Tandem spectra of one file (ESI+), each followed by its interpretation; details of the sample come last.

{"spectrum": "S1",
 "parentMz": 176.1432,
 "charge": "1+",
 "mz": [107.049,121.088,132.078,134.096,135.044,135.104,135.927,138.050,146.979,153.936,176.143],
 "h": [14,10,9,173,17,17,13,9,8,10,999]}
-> Ion formula C12H18N+; adduct and structure open. Elutes at 8.4 min.
Fragment ions: 134.096 C9H12N+ loss of C3H6; 135.104 C9H13N+•; 176.143 C12H18N+ precursor

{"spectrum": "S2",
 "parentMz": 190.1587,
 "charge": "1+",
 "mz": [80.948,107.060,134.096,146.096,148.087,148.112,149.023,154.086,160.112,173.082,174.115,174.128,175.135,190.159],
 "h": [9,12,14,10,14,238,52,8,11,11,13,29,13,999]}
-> Ion formula C13H20N+; adduct and structure open. Elutes at 9.0 min.
Fragment ions: 134.096 C9H12N+ loss of C4H8; 146.096 C10H12N+ loss of C3H8; 148.112 C10H14N+ loss of C3H6; 160.112 C11H14N+ loss of C2H6; 174.128 C12H16N+ loss of CH4; 190.159 C13H20N+ precursor

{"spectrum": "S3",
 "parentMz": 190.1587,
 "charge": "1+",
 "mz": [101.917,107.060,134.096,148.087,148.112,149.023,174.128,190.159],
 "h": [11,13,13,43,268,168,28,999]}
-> Ion formula C13H20N+; adduct and structure open. Elutes at 8.5 min.
Candidates for C13H19N [M+H]+, with the chance of each: 0.04 3,3-dimethyl-6-propan-2-yl-1,2-dihydroindole, CC(C)c1ccc2c(c1)NCC2(C)C; 0.04 2-methyl-8-propan-2-yl-1,2,3,4-tetrahydroquinoline, CC1CCc2cccc(C(C)C)c2N1; 0.04 3,3-dimethyl-7-propan-2-yl-1,2-dihydroindole, CC(C)c1cccc2c1NCC2(C)C; 0.88 something else
Fragment ions: 134.096 C9H12N+ loss of C4H8; 148.112 C10H14N+ loss of C3H6; 174.128 C12H16N+ loss of CH4; 190.159 C13H20N+ precursor

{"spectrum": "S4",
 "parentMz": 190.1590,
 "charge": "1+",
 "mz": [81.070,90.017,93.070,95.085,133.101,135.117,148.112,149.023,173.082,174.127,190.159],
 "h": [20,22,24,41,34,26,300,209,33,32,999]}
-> Ion formula C13H20N+; adduct and structure open. Elutes at 7.9 min.
Candidates for C13H19N [M+H]+, with the chance of each: 0.04 3,3-dimethyl-6-propan-2-yl-1,2-dihydroindole, CC(C)c1ccc2c(c1)NCC2(C)C; 0.04 2-methyl-8-propan-2-yl-1,2,3,4-tetrahydroquinoline, CC1CCc2cccc(C(C)C)c2N1; 0.04 3,3-dimethyl-7-propan-2-yl-1,2-dihydroindole, CC(C)c1cccc2c1NCC2(C)C; 0.88 something else
Fragment ions: 81.070 C6H9+; 93.070 C7H9+ loss of C6H11N; 95.085 C7H11+ loss of C6H9N; 133.101 C10H13+ loss of C3H7N; 135.117 C10H15+ loss of C3H5N; 148.112 C10H14N+ loss of C3H6; 174.127 C12H16N+ loss of CH4; 190.159 C13H20N+ precursor

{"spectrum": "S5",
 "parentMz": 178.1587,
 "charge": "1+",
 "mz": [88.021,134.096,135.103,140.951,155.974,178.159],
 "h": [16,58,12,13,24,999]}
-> Ion formula C12H20N+; adduct and structure open. Elutes at 9.4 min.
Fragment ions: 134.096 C9H12N+ loss of C3H8; 135.103 C9H13N+•; 178.159 C12H20N+ precursor

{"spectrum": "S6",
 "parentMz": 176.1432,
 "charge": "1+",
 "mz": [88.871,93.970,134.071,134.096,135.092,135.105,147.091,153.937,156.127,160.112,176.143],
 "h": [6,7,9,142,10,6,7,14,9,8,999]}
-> Ion formula C12H18N+; adduct and structure open. Elutes at 8.9 min.
Fragment ions: 134.096 C9H12N+ loss of C3H6; 160.112 C11H14N+ loss of CH4; 176.143 C12H18N+ precursor

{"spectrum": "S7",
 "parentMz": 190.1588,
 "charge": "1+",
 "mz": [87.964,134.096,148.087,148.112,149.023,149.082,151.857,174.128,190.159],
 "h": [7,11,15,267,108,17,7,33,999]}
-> Ion formula C13H20N+; adduct and structure open. Elutes at 8.8 min.
Fragment ions: 134.096 C9H12N+ loss of C4H8; 148.112 C10H14N+ loss of C3H6; 174.128 C12H16N+ loss of CH4; 190.159 C13H20N+ precursor

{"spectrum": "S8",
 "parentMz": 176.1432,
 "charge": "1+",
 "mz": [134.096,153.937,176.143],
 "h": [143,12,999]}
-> Ion formula C12H18N+; adduct and structure open. Elutes at 9.2 min.
Fragment ions: 134.096 C9H12N+ loss of C3H6; 176.143 C12H18N+ precursor

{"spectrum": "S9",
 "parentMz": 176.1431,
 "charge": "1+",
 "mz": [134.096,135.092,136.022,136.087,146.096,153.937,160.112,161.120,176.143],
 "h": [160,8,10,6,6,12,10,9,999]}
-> Ion formula C12H18N+; adduct and structure open. Elutes at 9.1 min.
Fragment ions: 134.096 C9H12N+ loss of C3H6; 160.112 C11H14N+ loss of CH4; 176.143 C12H18N+ precursor

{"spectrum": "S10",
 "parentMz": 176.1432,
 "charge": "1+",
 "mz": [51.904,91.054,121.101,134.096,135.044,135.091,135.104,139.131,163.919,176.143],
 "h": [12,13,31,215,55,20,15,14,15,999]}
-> Ion formula C12H18N+; adduct and structure open. Elutes at 8.0 min.
Fragment ions: 91.054 C7H7+ loss of C5H11N; 121.101 C9H13+ loss of C3H5N; 134.096 C9H12N+ loss of C3H6; 176.143 C12H18N+ precursor

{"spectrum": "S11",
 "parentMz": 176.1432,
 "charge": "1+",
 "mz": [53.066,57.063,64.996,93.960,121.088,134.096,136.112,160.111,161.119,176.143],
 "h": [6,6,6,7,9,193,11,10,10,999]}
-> Ion formula C12H18N+; adduct and structure open. Elutes at 8.7 min.
Fragment ions: 134.096 C9H12N+ loss of C3H6; 136.112 C9H14N+ loss of C3H4; 160.111 C11H14N+ loss of CH4; 176.143 C12H18N+ precursor

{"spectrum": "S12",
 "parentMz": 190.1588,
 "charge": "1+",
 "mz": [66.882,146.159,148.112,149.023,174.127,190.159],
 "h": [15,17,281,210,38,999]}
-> Ion formula C13H20N+; adduct and structure open. Elutes at 8.1 min.
Candidates for C13H19N [M+H]+, with the chance of each: 0.04 3,3-dimethyl-6-propan-2-yl-1,2-dihydroindole, CC(C)c1ccc2c(c1)NCC2(C)C; 0.04 2-methyl-8-propan-2-yl-1,2,3,4-tetrahydroquinoline, CC1CCc2cccc(C(C)C)c2N1; 0.04 3,3-dimethyl-7-propan-2-yl-1,2-dihydroindole, CC(C)c1cccc2c1NCC2(C)C; 0.88 something else
Fragment ions: 148.112 C10H14N+ loss of C3H6; 174.127 C12H16N+ loss of CH4; 190.159 C13H20N+ precursor

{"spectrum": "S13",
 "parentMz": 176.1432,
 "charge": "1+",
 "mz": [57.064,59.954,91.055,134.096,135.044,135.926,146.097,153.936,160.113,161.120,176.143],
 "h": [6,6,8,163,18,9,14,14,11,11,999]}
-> Ion formula C12H18N+; adduct and structure open. Elutes at 8.5 min.
Fragment ions: 91.055 C7H7+ loss of C5H11N; 134.096 C9H12N+ loss of C3H6; 146.097 C10H12N+ loss of C2H6; 160.113 C11H14N+ loss of CH4; 176.143 C12H18N+ precursor

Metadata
Species: Rattus
Mass spectrometer: Q Exactive
Preparation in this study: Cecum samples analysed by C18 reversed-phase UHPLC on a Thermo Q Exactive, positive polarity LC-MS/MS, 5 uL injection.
Material: cecum
Method: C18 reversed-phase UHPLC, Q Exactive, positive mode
Study: SEED - Rat Cecum
